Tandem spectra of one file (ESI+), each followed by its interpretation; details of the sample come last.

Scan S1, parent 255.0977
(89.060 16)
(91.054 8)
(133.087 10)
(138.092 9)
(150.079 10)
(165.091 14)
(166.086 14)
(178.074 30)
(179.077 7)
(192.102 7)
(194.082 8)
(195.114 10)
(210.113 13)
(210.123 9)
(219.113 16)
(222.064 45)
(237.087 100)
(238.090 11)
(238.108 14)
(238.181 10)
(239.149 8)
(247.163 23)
Tentative composition C11H15N2O5+. Estimated probability 0.85. Observed at 2.2 min.
Fragment ions: 89.060 C4H9O2+ (C7H6N2O3 lost); 91.054 C7H7+ (C4H8N2O5 lost); 138.092 C8H12NO+ (C3H3NO4 lost); 165.091 C10H13O2+ (CH2N2O3 lost); 166.086 C9H12NO2+ (C2H3NO3 lost); 178.074 C9H10N2O2+•; 194.082 C10H12NO3+ (CH3NO2 lost); 222.064 C10H10N2O4+•; 237.087 C11H13N2O4+ (H2O lost)

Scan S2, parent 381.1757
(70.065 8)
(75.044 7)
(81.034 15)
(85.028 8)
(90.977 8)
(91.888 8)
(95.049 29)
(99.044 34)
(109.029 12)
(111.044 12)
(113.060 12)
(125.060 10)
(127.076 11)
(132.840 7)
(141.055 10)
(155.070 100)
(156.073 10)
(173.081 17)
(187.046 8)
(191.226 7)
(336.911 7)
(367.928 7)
Composition C16H29O10+; not identified further. Estimated probability 0.98. Observed at 1.9 min.
Ranked candidates for C16H30O11 [M+H-H2O]+: COCC1OC(OC2C(COC)OC(O)C(OC)C2O)C(OC)C(O)C1O: 0.30; COCC1OC(OC2C(COC)OC(O)C(O)C2OC)C(O)C(OC)C1O: 0.12; not listed: 0.58
Fragment ions: 75.044 C3H7O2+; 81.034 C5H5O+; 85.028 C4H5O2+; 95.049 C6H7O+; 99.044 C5H7O2+; 109.029 C6H5O2+; 111.044 C6H7O2+; 113.060 C6H9O2+; 125.060 C7H9O2+; 127.076 C7H11O2+; 141.055 C7H9O3+; 155.070 C8H11O3+; 173.081 C8H13O4+

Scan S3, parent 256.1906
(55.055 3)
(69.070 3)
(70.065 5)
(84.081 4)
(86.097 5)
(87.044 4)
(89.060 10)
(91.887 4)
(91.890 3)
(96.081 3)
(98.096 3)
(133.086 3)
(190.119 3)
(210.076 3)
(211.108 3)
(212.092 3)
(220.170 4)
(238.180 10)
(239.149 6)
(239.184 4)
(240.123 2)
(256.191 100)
Composition C14H26NO3+; not identified further. Estimated probability 0.95. Observed at 2.1 min.
Fragment ions: 55.055 C4H7+; 69.070 C5H9+ (C9H17NO3 lost); 70.065 C4H8N+ (C10H18O3 lost); 84.081 C5H10N+ (C9H16O3 lost); 86.097 C5H12N+ (C9H14O3 lost); 87.044 C4H7O2+ (C10H19NO lost); 96.081 C6H10N+ (C8H16O3 lost); 98.096 C6H12N+ (C8H14O3 lost); 220.170 C14H22NO+ (2 H2O lost); 238.180 C14H24NO2+ (H2O lost); 256.191 C14H26NO3+ (precursor)

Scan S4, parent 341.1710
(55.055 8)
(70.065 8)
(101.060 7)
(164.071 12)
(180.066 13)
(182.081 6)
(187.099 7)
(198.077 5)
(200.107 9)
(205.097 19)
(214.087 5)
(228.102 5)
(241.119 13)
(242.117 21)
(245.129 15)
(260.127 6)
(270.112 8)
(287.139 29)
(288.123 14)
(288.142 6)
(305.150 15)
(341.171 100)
C16H25N2O6+; most likely C16H24N2O6 as [M+H]+. No structure assigned. Estimated probability 0.78. Observed at 2.2 min.
Fragment ions: 55.055 C4H7+; 70.065 C4H8N+; 101.060 C5H9O2+; 164.071 C9H10NO2+ (C7H15NO4 lost); 180.066 C9H10NO3+ (C7H15NO3 lost); 182.081 C9H12NO3+ (C7H13NO3 lost); 187.099 C12H13NO+•; 198.077 C9H12NO4+ (C7H13NO2 lost); 200.107 C13H14NO+ (C3H11NO5 lost); 205.097 C11H13N2O2+ (C5H12O4 lost); 214.087 C13H12NO2+ (C3H13NO4 lost); 228.102 C14H14NO2+ (C2H11NO4 lost); 241.119 C11H17N2O4+ (C5H8O2 lost); 242.117 C15H16NO2+ (CH9NO4 lost); 245.129 C14H17N2O2+ (C2H8O4 lost); 270.112 C16H16NO3+ (H9NO3 lost); 287.139 C16H19N2O3+ (3 H2O lost); 288.123 C16H18NO4+ (2 H2O + NH3 lost); 305.150 C16H21N2O4+ (2 H2O lost); 341.171 C16H25N2O6+ (precursor)

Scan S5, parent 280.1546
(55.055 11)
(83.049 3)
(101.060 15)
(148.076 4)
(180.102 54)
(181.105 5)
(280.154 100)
Tentative composition C15H22NO4+. Estimated probability 0.74. Observed at 2.2 min.
Fragment ions: 55.055 C4H7+; 83.049 C5H7O+ (C10H15NO3 lost); 101.060 C5H9O2+ (C10H13NO2 lost); 148.076 C9H10NO+ (C6H12O3 lost); 180.102 C10H14NO2+ (C5H8O2 lost); 280.154 C15H22NO4+ (precursor)

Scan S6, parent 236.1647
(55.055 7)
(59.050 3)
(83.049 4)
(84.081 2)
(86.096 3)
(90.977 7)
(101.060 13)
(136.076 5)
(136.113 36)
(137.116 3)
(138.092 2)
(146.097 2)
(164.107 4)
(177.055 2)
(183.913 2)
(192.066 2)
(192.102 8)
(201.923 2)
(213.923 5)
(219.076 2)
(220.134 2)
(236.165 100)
Composition C14H22NO2+; not identified further. Estimated probability 0.99. Observed at 2.2 min.
Fragment ions: 55.055 C4H7+ (C10H15NO2 lost); 59.050 C3H7O+ (C11H15NO lost); 83.049 C5H7O+ (C9H15NO lost); 84.081 C5H10N+ (C9H12O2 lost); 86.096 C5H12N+ (C9H10O2 lost); 101.060 C5H9O2+ (C9H13N lost); 136.076 C8H10NO+ (C6H12O lost); 136.113 C9H14N+ (C5H8O2 lost); 138.092 C8H12NO+ (C6H10O lost); 146.097 C10H12N+ (C4H10O2 lost); 164.107 C10H14NO+ (C4H8O lost); 192.102 C11H14NO2+ (C3H8 lost); 220.134 C13H18NO2+ (CH4 lost); 236.165 C14H22NO2+ (precursor)

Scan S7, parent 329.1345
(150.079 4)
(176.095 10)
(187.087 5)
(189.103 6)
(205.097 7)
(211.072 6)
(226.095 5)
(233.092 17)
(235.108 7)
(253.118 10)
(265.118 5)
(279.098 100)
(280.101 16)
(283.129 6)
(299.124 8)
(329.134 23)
C14H21N2O7+; most likely C14H20N2O7 as [M+H]+. No structure assigned. Likely class: Carboxylic acids and derivatives. Estimated probability 0.96. Observed at 2.2 min.
Ranked candidates for C14H20N2O7 [M+H]+: CC=C(NC1=C(OC)C(=NCC(=O)O)CC(O)(CO)C1)C(=O)O: 0.21; COC1=C(NC(C(=O)O)C(C)O)C=C(CO)CC1=NCC(=O)O (in silico): 0.07; not listed: 0.72
Fragment ions: 187.087 C11H11N2O+ (C3H10O6 lost); 189.103 C11H13N2O+ (C3H8O6 lost); 205.097 C11H13N2O2+ (C3H8O5 lost); 211.072 C9H11N2O4+ (C5H10O3 lost); 233.092 C12H13N2O3+ (C2H8O4 lost); 235.108 C12H15N2O3+ (C2H6O4 lost); 253.118 C12H17N2O4+ (C2H4O3 lost); 265.118 C13H17N2O4+ (CH2O2 + H2O lost); 279.098 C13H15N2O5+ (CH6O2 lost); 283.129 C13H19N2O5+ (CH2O2 lost); 299.124 C13H19N2O6+ (CH2O lost); 329.134 C14H21N2O7+ (precursor)

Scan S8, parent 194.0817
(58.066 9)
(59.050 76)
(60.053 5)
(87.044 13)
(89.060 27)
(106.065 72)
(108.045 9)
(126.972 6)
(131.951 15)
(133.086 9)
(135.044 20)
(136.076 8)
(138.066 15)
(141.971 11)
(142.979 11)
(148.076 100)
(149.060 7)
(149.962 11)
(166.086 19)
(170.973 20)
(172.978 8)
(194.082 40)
Composition C10H12NO3+; not identified further. Estimated probability 0.90. Observed at 2.2 min.
Fragment ions: 58.066 C3H8N+ (C7H4O3 lost); 59.050 C3H7O+ (C7H5NO2 lost); 87.044 C4H7O2+ (C6H5NO lost); 89.060 C4H9O2+ (C6H3NO lost); 106.065 C7H8N+ (C3H4O3 lost); 108.045 C6H6NO+ (C4H6O2 lost); 135.044 C8H7O2+ (C2H5NO lost); 136.076 C8H10NO+ (C2H2O2 lost); 148.076 C9H10NO+ (CH2O2 lost); 149.060 C9H9O2+ (CH3NO lost); 166.086 C9H12NO2+ (CO lost); 194.082 C10H12NO3+ (precursor)

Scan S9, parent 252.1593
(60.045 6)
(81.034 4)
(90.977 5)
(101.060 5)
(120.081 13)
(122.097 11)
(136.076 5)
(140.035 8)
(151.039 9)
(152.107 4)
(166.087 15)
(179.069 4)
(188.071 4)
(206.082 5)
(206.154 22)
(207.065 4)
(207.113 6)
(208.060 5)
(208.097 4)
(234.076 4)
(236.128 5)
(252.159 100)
Composition C14H22NO3+; not identified further. Estimated probability 0.95. Observed at 0.9 min.
Fragment ions: 60.045 C2H6NO+ (C12H16O2 lost); 81.034 C5H5O+ (C9H17NO2 lost); 101.060 C5H9O2+ (C9H13NO lost); 120.081 C8H10N+ (C6H12O3 lost); 122.097 C8H12N+ (C6H10O3 lost); 136.076 C8H10NO+ (C6H12O2 lost); 140.035 C6H6NO3+ (C8H16 lost); 151.039 C8H7O3+ (C6H15N lost); 152.107 C9H14NO+ (C5H8O2 lost); 166.087 C9H12NO2+ (C5H10O lost); 206.154 C13H20NO+ (CH2O2 lost); 208.097 C11H14NO3+ (C3H8 lost); 236.128 C13H18NO3+ (CH4 lost); 252.159 C14H22NO3+ (precursor)

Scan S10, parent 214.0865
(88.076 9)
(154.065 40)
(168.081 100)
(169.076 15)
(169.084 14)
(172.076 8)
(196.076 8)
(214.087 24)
Composition C13H12NO2+; not identified further. Estimated probability 1.00. Observed at 2.1 min.
Fragment ions: 154.065 C11H8N+ (C2H4O2 lost); 168.081 C12H10N+ (CH2O2 lost); 172.076 C11H10NO+ (C2H2O lost); 196.076 C13H10NO+ (H2O lost); 214.087 C13H12NO2+ (precursor)

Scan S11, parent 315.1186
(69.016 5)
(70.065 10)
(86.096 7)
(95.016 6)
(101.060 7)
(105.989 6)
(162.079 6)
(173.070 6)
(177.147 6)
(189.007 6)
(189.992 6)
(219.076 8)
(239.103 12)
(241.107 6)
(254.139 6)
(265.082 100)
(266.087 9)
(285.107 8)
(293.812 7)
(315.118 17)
C13H19N2O7+; most likely C13H18N2O7 as [M+H]+. No structure assigned. Likely class: Carboxylic acids and derivatives. Estimated probability 0.92. Observed at 1.2 min.
Ranked candidates for C13H18N2O7 [M+H]+: COC1=C(NC(CO)C(=O)O)C=C(CO)CC1=NCC(=O)O (in silico): 0.11; not listed: 0.89
Fragment ions: 70.065 C4H8N+; 86.096 C5H12N+; 101.060 C5H9O2+; 173.070 C10H9N2O+ (C3H10O6 lost); 219.076 C11H11N2O3+ (C2H8O4 lost); 239.103 C11H15N2O4+ (C2H4O3 lost); 241.107 C12H17O5+ (CH2N2O2 lost); 265.082 C12H13N2O5+ (CH6O2 lost); 315.118 C13H19N2O7+ (precursor)

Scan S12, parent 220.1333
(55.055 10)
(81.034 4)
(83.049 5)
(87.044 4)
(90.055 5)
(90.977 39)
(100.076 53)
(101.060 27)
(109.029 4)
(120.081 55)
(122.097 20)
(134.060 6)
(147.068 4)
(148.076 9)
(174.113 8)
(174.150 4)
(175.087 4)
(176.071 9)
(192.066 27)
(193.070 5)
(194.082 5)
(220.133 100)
Composition C13H18NO2+; not identified further. Estimated probability 0.97. Observed at 1.0 min.
Fragment ions: 55.055 C4H7+ (C9H11NO2 lost); 81.034 C5H5O+ (C8H13NO lost); 83.049 C5H7O+ (C8H11NO lost); 87.044 C4H7O2+ (C9H11N lost); 90.055 C3H8NO2+ (C10H10 lost); 100.076 C5H10NO+ (C8H8O lost); 101.060 C5H9O2+ (C8H9N lost); 109.029 C6H5O2+ (C7H13N lost); 120.081 C8H10N+ (C5H8O2 lost); 122.097 C8H12N+ (C5H6O2 lost); 134.060 C8H8NO+ (C5H10O lost); 148.076 C9H10NO+ (C4H8O lost); 176.071 C10H10NO2+ (C3H8 lost); 220.133 C13H18NO2+ (precursor)
